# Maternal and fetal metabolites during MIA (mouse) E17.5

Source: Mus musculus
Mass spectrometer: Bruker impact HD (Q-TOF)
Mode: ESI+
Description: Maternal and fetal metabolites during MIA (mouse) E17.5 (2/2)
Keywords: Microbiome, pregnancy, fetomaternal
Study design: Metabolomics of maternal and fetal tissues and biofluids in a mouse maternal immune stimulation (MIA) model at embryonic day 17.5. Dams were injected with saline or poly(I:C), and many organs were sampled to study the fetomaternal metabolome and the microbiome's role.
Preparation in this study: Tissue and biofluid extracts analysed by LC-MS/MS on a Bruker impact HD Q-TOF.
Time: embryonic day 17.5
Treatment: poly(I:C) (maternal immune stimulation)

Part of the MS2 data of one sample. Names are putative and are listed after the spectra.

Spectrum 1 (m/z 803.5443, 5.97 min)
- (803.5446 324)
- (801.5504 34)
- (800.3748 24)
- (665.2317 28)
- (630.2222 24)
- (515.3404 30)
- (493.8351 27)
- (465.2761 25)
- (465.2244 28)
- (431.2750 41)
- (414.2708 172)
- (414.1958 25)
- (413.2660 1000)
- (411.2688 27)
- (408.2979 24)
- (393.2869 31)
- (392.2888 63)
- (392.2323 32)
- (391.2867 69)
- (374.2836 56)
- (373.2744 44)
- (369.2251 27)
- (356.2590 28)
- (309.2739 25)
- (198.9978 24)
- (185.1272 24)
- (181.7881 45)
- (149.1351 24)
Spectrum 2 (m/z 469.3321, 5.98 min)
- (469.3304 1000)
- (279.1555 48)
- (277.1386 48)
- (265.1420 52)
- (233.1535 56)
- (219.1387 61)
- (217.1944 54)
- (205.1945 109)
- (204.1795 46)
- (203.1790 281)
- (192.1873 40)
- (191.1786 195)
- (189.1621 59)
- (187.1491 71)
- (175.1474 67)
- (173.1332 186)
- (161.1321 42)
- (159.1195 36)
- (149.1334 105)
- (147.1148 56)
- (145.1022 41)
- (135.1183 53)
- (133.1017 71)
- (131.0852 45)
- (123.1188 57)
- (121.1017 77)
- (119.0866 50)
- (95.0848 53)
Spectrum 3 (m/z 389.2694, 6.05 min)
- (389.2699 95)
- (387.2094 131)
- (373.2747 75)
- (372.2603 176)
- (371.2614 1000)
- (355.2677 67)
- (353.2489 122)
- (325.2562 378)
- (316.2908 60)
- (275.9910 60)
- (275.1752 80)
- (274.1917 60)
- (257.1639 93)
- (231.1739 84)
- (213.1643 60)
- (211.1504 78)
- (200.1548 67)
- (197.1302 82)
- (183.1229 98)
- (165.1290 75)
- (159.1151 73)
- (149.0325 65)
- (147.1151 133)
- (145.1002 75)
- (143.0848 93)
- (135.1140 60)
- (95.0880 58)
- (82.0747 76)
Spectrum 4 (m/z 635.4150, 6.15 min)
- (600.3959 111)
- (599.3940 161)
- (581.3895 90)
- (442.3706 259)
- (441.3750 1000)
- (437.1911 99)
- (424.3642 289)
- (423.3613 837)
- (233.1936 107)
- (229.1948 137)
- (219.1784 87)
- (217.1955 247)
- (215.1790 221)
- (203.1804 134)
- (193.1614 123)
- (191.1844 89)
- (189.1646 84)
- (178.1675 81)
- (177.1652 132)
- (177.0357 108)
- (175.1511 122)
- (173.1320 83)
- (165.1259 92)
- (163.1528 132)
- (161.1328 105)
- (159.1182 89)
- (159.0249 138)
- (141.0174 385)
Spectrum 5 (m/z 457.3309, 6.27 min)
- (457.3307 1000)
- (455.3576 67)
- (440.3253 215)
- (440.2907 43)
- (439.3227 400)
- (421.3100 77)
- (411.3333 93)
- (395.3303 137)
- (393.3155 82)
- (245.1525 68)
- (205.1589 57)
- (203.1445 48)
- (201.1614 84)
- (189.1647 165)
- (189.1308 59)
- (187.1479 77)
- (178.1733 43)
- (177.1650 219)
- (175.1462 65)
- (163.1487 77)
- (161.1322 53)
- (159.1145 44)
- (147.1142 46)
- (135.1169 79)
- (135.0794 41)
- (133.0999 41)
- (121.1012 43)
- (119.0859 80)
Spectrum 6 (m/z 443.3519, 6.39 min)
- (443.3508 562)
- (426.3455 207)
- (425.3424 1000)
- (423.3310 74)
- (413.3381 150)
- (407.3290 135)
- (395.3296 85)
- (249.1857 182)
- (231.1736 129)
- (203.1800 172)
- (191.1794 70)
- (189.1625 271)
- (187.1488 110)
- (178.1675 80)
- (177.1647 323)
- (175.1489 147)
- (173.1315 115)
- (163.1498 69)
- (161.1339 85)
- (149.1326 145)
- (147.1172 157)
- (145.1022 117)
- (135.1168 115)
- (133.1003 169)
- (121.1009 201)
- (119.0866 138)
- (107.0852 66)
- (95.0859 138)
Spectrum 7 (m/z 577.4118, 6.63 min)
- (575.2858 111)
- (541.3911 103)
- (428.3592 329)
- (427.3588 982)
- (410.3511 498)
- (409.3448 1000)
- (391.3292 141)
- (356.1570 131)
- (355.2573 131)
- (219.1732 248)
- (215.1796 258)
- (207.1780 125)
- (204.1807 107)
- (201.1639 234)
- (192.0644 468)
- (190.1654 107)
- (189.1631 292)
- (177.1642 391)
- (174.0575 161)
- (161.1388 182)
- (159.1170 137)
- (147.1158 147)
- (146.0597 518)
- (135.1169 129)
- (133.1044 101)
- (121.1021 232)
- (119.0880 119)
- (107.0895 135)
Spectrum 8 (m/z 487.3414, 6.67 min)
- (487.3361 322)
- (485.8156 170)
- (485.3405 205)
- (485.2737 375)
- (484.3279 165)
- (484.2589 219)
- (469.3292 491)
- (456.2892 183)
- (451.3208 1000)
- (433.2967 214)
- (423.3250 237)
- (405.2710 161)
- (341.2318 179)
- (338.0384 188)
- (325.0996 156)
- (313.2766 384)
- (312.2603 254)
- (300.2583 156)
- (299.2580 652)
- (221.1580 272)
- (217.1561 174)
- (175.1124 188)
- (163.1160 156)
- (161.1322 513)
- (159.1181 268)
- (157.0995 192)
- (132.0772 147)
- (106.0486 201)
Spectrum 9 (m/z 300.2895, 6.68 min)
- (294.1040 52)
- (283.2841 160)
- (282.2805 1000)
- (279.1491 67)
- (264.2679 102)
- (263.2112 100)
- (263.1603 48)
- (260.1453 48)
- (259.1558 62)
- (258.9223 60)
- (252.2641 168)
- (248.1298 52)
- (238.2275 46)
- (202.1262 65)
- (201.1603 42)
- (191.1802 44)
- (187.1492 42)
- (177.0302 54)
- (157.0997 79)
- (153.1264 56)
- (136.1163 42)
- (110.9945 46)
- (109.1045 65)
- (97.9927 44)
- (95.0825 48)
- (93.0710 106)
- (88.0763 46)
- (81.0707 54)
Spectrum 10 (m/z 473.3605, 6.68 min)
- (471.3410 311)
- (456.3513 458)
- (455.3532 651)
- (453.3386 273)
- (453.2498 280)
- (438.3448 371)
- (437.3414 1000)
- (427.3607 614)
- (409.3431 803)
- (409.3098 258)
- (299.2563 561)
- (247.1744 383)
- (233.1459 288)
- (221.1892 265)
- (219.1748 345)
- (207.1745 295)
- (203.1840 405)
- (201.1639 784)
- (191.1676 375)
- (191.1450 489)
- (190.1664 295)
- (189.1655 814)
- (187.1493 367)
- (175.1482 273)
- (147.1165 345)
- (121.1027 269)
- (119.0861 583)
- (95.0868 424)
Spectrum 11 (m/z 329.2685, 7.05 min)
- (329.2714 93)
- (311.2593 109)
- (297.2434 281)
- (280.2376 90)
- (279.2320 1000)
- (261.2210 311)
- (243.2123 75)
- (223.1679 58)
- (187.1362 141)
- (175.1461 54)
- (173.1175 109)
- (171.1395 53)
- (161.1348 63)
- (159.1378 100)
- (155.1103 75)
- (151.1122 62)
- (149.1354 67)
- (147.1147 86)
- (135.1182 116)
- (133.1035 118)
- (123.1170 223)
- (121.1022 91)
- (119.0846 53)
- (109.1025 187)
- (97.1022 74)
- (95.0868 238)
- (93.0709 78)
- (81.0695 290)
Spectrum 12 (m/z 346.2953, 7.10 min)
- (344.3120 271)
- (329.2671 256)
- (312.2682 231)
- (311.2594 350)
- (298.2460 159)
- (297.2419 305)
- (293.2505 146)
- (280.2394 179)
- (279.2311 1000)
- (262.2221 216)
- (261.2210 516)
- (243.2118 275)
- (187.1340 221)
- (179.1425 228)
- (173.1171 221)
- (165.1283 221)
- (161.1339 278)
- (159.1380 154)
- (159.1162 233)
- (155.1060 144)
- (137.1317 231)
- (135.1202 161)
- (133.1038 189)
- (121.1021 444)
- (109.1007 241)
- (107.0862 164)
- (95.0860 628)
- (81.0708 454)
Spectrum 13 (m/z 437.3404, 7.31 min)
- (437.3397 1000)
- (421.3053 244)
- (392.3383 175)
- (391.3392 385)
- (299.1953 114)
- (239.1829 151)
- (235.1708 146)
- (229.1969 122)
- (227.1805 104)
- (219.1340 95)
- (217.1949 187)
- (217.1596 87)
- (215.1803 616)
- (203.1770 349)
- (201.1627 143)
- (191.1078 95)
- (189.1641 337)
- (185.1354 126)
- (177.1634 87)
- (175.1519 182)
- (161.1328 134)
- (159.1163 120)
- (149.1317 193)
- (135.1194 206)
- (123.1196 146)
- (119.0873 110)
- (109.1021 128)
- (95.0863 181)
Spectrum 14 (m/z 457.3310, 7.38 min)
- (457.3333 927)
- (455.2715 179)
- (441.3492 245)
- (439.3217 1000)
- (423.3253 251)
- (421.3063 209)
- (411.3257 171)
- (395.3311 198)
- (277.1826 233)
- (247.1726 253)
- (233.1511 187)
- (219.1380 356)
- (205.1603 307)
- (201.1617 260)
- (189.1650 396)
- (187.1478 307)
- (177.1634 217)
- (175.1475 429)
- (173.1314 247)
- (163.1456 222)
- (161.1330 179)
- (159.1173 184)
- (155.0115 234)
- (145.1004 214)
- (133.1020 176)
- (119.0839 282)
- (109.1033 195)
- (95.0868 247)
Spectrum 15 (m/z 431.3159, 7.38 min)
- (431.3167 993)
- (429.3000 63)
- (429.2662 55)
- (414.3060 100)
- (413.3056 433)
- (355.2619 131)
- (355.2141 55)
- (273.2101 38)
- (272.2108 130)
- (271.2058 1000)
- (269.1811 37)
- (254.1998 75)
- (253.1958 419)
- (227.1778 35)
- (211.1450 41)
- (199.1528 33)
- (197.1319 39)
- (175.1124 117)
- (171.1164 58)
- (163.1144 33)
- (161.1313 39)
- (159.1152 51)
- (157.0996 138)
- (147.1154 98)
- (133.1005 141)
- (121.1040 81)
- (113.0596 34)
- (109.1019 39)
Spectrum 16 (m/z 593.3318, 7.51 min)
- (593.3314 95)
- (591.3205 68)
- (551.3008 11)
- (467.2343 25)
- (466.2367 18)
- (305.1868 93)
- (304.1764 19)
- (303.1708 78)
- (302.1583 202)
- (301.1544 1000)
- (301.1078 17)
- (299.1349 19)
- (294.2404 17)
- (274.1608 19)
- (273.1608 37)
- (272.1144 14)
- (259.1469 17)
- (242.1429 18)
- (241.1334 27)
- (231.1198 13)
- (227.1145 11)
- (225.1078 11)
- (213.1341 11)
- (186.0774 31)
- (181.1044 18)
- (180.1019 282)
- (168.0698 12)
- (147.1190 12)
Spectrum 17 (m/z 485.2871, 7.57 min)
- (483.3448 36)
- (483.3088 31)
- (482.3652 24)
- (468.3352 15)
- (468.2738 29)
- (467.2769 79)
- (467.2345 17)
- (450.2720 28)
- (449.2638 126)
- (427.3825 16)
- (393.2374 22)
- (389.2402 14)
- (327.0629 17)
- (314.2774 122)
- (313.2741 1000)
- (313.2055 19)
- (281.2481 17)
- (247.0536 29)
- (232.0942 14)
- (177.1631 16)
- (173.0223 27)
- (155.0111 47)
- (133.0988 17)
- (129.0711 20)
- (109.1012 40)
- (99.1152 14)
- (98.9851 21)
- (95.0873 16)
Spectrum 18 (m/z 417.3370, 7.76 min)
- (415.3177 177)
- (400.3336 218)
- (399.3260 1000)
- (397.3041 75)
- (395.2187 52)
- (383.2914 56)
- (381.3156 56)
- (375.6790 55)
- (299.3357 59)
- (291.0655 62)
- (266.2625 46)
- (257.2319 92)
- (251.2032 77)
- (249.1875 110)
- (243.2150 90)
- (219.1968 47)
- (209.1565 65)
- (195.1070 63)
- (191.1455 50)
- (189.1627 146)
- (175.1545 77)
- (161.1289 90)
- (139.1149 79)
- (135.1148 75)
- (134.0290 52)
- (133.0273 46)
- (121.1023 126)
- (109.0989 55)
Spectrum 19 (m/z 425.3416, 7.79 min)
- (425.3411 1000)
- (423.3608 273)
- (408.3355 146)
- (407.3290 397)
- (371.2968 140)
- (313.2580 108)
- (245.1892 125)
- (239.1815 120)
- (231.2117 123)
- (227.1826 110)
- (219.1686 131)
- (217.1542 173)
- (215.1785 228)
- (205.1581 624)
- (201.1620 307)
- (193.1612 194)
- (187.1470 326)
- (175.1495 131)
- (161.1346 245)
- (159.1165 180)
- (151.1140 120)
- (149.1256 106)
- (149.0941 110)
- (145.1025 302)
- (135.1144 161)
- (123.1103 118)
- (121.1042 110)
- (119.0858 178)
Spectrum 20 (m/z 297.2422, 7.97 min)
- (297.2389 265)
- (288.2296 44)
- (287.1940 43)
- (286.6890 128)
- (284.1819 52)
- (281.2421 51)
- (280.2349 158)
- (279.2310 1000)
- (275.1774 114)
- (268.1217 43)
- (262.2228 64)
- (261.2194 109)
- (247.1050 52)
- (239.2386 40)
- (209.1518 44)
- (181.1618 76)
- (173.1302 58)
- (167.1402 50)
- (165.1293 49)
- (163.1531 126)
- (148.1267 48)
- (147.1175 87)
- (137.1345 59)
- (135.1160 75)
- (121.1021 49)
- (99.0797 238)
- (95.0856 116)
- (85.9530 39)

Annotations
1 (803.5443): Composition C48H76NaO8+; not identified further.
Assigned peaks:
- 391.2867: C24H39O4+
- 803.5446: C48H76NaO8+ (precursor)
2 (469.3321): Composition C30H45O4+; not identified further. Class: Prenol lipids.
Assigned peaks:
- 95.0848: C7H11+
- 119.0866: C9H11+
- 121.1017: C9H13+
- 131.0852: C10H11+
- 133.1017: C10H13+
- 135.1183: C10H15+
- 145.1022: C11H13+
- 149.1334: C11H17+
- 161.1321: C12H17+
- 173.1332: C13H17+
- 175.1474: C13H19+
- 187.1491: C14H19+
- 191.1786: C14H23+
- 203.1790: C15H23+
- 205.1945: C15H25+
- 217.1944: C16H25+
- 219.1387: C14H19O2+
- 233.1535: C15H21O2+
- 265.1420: C15H21O4+
- 469.3304: C30H45O4+ (precursor)
3 (389.2694): Composition C24H37O4+; not identified further. Estimated probability 0.92.
Assigned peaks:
- 143.0848: C11H11+
- 145.1002: C11H13+
- 213.1643: C16H21+
- 231.1739: C16H23O+
- 353.2489: C24H33O2+ (2 H2O lost)
- 371.2614: C24H35O3+ (H2O lost)
- 389.2699: C24H37O4+ (precursor)
Chance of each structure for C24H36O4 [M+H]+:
- 3,12-Diketocholanic acid, CC(CCC(=O)O)C1CCC2C3CCC4CC(=O)CCC4(C)C3CC(=O)C12C 0.10
- none of these 0.90
4 (635.4150): Composition C36H59O9+; not identified further. Estimated probability 0.99.
Assigned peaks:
- 141.0174: C6H5O4+
- 159.1182: C12H15+
- 161.1328: C12H17+
- 173.1320: C13H17+
- 177.1652: C13H21+
- 189.1646: C14H21+
- 203.1804: C15H23+
- 215.1790: C16H23+
- 217.1955: C16H25+
- 229.1948: C17H25+
- 423.3613: C30H47O+
- 441.3750: C30H49O2+
- 599.3940: C36H55O7+ (2 H2O lost)
5 (457.3309): Composition C29H45O4+; not identified further.
Assigned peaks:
- 119.0859: C9H11+
- 121.1012: C9H13+
- 135.0794: C9H11O+
- 135.1169: C10H15+
- 161.1322: C12H17+
- 163.1487: C12H19+
- 177.1650: C13H21+
- 187.1479: C14H19+
- 189.1647: C14H21+
- 203.1445: C14H19O+
- 205.1589: C14H21O+
- 245.1525: C16H21O2+
- 393.3155: C28H41O+ (CH2O2 + H2O lost)
- 395.3303: C28H43O+ (CH2O3 lost)
- 421.3100: C29H41O2+ (2 H2O lost)
- 439.3227: C29H43O3+ (H2O lost)
- 457.3307: C29H45O4+ (precursor)
6 (443.3519): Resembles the [M+H-H2O]+ spectrum of ChenoDeoxyCholic acid (CC(CCC(=O)O)C1CCC2C3C(O)CC4CC(O)CCC4(C)C3CCC12C, m/z 375.2894); the precursor differs by +C5H8. Ion formula C29H47O3+. Treat the relationship as a lead only.
Assigned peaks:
- 95.0859: C7H11+
- 107.0852: C8H11+
- 119.0866: C9H11+
- 121.1009: C9H13+
- 133.1003: C10H13+
- 135.1168: C10H15+
- 145.1022: C11H13+
- 147.1172: C11H15+
- 149.1326: C11H17+
- 161.1339: C12H17+
- 173.1315: C13H17+
- 175.1489: C13H19+
- 177.1647: C13H21+
- 187.1488: C14H19+
- 189.1625: C14H21+
- 191.1794: C14H23+
- 203.1800: C15H23+
- 231.1736: C16H23O+
- 249.1857: C16H25O2+
- 407.3290: C29H43O+ (2 H2O lost)
- 425.3424: C29H45O2+ (H2O lost)
- 443.3508: C29H47O3+ (precursor)
7 (577.4118): Composition C34H57O7+; not identified further. Estimated probability 1.00.
Assigned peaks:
- 121.1021: C9H13+
- 135.1169: C10H15+
- 147.1158: C11H15+
- 159.1170: C12H15+
- 177.1642: C13H21+
- 189.1631: C14H21+
- 201.1639: C15H21+
- 215.1796: C16H23+
- 219.1732: C15H23O+
- 409.3448: C29H45O+
- 427.3588: C29H47O2+
- 541.3911: C34H53O5+ (2 H2O lost)
8 (487.3414): Composition C30H47O5+; not identified further.
Assigned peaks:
- 159.1181: C12H15+
- 161.1322: C12H17+
- 175.1124: C12H15O+
- 299.2580: C18H35O3+
- 313.2766: C19H37O3+
- 341.2318: C19H33O5+
- 423.3250: C29H43O2+ (CH2O2 + H2O lost)
- 433.2967: C26H41O5+ (C4H6 lost)
- 451.3208: C30H43O3+ (2 H2O lost)
- 469.3292: C30H45O4+ (H2O lost)
Chance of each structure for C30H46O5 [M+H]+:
- Quillaic acid, CC1(C)CCC2(C(=O)O)C(O)CC3(C)C(=CCC4C5(C)CCC(O)C(C)(C=O)C5CCC43C)C2C1 0.25
- CC1CC2OC3(OC2C(C)(C)O)C1C1(C)CCC24CC25CCC(O)C(C)(C)C5CC=C4C1(C)C3O 0.04
- Acerinol, CC1CC2OC3(OC2C(C)(C)O)C1C1(C)CCC2=C(CCC4C5(CCC(O5)C4(C)C)C2)C1(C)C3O 0.03
- none of these 0.68
9 (300.2895): Composition C18H38NO2+; not identified further. Estimated probability 1.00.
Assigned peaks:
- 81.0707: C6H9+
- 88.0763: C4H10NO+
- 93.0710: C7H9+
- 153.1264: C10H17O+
- 264.2679: C18H34N+ (2 H2O lost)
- 282.2805: C18H36NO+ (H2O lost)
10 (473.3605): Composition C30H49O4+; not identified further. Class: Prenol lipids. Estimated probability 1.00.
Assigned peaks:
- 95.0868: C7H11+
- 119.0861: C9H11+
- 147.1165: C11H15+
- 175.1482: C13H19+
- 187.1493: C14H19+
- 189.1655: C14H21+
- 201.1639: C15H21+
- 207.1745: C14H23O+
- 219.1748: C15H23O+
- 221.1892: C15H25O+
- 299.2563: C18H35O3+
- 409.3098: C28H41O2+ (C2H8O2 lost)
- 427.3607: C29H47O2+ (CH2O2 lost)
- 437.3414: C30H45O2+ (2 H2O lost)
- 455.3532: C30H47O3+ (H2O lost)
11 (329.2685): Composition C19H37O4+; not identified further. May be an in-source fragment of 12.
Assigned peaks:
- 81.0695: C6H9+
- 93.0709: C7H9+
- 95.0868: C7H11+
- 97.1022: C7H13+
- 109.1025: C8H13+
- 119.0846: C9H11+
- 121.1022: C9H13+
- 123.1170: C9H15+
- 135.1182: C10H15+
- 151.1122: C10H15O+
- 159.1378: C9H19O2+
- 171.1395: C10H19O2+
- 173.1175: C9H17O3+
- 243.2123: C18H27+ (CH10O4 lost)
- 261.2210: C18H29O+ (CH8O3 lost)
- 279.2320: C18H31O2+ (CH6O2 lost)
- 297.2434: C18H33O3+ (CH4O lost)
- 311.2593: C19H35O3+ (H2O lost)
- 329.2714: C19H37O4+ (precursor)
12 (346.2953): Likely formula C19H36O4 ([M+NH4]+, ion C19H40NO4+). Estimated probability 0.95.
Assigned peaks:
- 81.0708: C6H9+
- 95.0860: C7H11+
- 107.0862: C8H11+
- 109.1007: C8H13+
- 121.1021: C9H13+
- 137.1317: C10H17+
- 155.1060: C9H15O2+
- 159.1162: C12H15+
- 159.1380: C9H19O2+
- 161.1339: C12H17+
- 165.1283: C11H17O+
- 173.1171: C9H17O3+
- 179.1425: C12H19O+
- 187.1340: C10H19O3+
- 243.2118: C18H27+
- 261.2210: C18H29O+ (CH11NO3 lost)
- 279.2311: C18H31O2+ (CH9NO2 lost)
- 297.2419: C18H33O3+ (CH7NO lost)
- 311.2594: C19H35O3+ (H2O + NH3 lost)
- 329.2671: C19H37O4+ (NH3 lost)
13 (437.3404): Composition C30H45O2+; not identified further. Estimated probability 1.00.
Assigned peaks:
- 95.0863: C7H11+
- 109.1021: C8H13+
- 149.1317: C11H17+
- 159.1163: C12H15+
- 161.1328: C12H17+
- 177.1634: C13H21+
- 189.1641: C14H21+
- 191.1078: C12H15O2+
- 201.1627: C15H21+
- 215.1803: C16H23+
- 217.1596: C15H21O+
- 217.1949: C16H25+
- 227.1805: C17H23+
- 229.1969: C17H25+
- 235.1708: C15H23O2+
- 391.3392: C29H43+ (CH2O2 lost)
- 437.3397: C30H45O2+ (precursor)
14 (457.3310): Composition C29H45O4+; not identified further.
Assigned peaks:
- 95.0868: C7H11+
- 133.1020: C10H13+
- 145.1004: C11H13+
- 159.1173: C12H15+
- 161.1330: C12H17+
- 173.1314: C13H17+
- 175.1475: C13H19+
- 177.1634: C13H21+
- 187.1478: C14H19+
- 189.1650: C14H21+
- 205.1603: C14H21O+
- 219.1380: C14H19O2+
- 395.3311: C28H43O+ (CH2O3 lost)
- 411.3257: C28H43O2+ (CH2O2 lost)
- 439.3217: C29H43O3+ (H2O lost)
- 457.3333: C29H45O4+ (precursor)
15 (431.3159): Likely formula C27H42O4 ([M+H]+, ion C27H43O4+).
Assigned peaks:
- 133.1005: C10H13+
- 171.1164: C13H15+
- 175.1124: C12H15O+
- 253.1958: C19H25+
- 271.2058: C19H27O+
- 355.2619: C24H35O2+ (C3H8O2 lost)
- 413.3056: C27H41O3+ (H2O lost)
- 431.3167: C27H43O4+ (precursor)
16 (593.3318): Likely formula C33H44N4O6 ([M+H]+, ion C33H45N4O6+). Estimated probability 0.97.
Assigned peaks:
- 180.1019: C10H14NO2+
- 301.1544: C17H21N2O3+
- 303.1708: C17H23N2O3+
- 305.1868: C17H25N2O3+
- 593.3314: C33H45N4O6+ (precursor)
Chance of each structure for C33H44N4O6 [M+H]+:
- Urobilinogen, CCC1=C(C)C(Cc2[nH]c(Cc3[nH]c(CC4NC(=O)C(C)=C4CC)c(C)c3CCC(=O)O)c(CCC(=O)O)c2C)NC1=O 0.45
- none of these 0.55
17 (485.2871): Level 3: C22H45O9P | [M+H]+ | LPG 16:0 or isomer.
Assigned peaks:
- 109.1012: C8H13+
- 155.0111: C3H8O5P+
- 313.2741: C19H37O3+
- 449.2638: C22H42O7P+ (2 H2O lost)
18 (417.3370): Composition C27H45O3+; not identified further.
Assigned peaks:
- 121.1023: C9H13+
- 133.0273: C8H5O2+
- 189.1627: C14H21+
- 219.1968: C12H27O3+
- 381.3156: C27H41O+ (2 H2O lost)
- 399.3260: C27H43O2+ (H2O lost)
19 (425.3416): Composition C29H45O2+; not identified further.
Assigned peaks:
- 119.0858: C9H11+
- 145.1025: C11H13+
- 159.1165: C12H15+
- 175.1495: C13H19+
- 187.1470: C14H19+
- 205.1581: C14H21O+
- 215.1785: C16H23+
- 231.2117: C17H27+
- 239.1815: C18H23+
- 245.1892: C17H25O+
- 371.2968: C25H39O2+ (C4H6 lost)
- 407.3290: C29H43O+ (H2O lost)
- 425.3411: C29H45O2+ (precursor)
20 (297.2422): Composition C18H33O3+; not identified further. Estimated probability 1.00.
Assigned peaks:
- 95.0856: C7H11+
- 99.0797: C6H11O+
- 121.1021: C9H13+
- 135.1160: C10H15+
- 147.1175: C11H15+
- 261.2194: C18H29O+ (2 H2O lost)
- 279.2310: C18H31O2+ (H2O lost)
